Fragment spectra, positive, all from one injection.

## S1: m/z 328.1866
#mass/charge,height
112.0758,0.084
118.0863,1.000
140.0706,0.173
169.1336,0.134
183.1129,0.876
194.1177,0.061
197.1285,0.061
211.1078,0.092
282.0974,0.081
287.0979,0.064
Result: Fragment formulas: 211.1078 C10H15N2O3+, 183.1129 C9H15N2O2+, 169.1336 C9H17N2O+, 140.0706 C7H10NO2+, 118.0863 C5H12NO2+, 112.0758 C6H10NO+. Ion C15H26N3O5+, likely [M+H]+ of C15H25N3O5; structure open. Estimated probability 0.96. Observed at 2.1 min.

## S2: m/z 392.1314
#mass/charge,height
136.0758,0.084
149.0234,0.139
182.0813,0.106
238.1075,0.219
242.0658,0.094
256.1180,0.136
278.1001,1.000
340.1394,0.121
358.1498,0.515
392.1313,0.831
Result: Ion C17H23NNaO8+, likely [M+Na]+ of C17H23NO8; structure open. This ion alone may not settle the call. Estimated probability 0.91. Observed at 2.2 min.

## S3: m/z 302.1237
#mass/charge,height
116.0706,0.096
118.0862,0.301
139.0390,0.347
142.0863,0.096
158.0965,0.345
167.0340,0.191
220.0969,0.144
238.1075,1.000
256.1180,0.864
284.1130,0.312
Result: Fragments: 284.1130 C13H18NO6+, 256.1180 C12H18NO5+, 238.1075 C12H16NO4+, 158.0965 C11H12N+, 139.0390 C7H7O3+, 118.0862 C5H12NO2+. Ion C13H20NO7+, likely [M+H]+ of C13H19NO7; structure open. Likely class: Carboxylic acids and derivatives. Estimated probability 0.99. Observed at 2.2 min.

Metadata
Organism: Streptomyces atratus
Acquired on: Q Exactive
Strain: Streptomyces atratus
Method: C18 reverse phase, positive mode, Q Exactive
Medium: R2A
Material: culture supernatant
Extract: methanol-water (1:1)
Dataset: Populus trees 153 microbial isolates
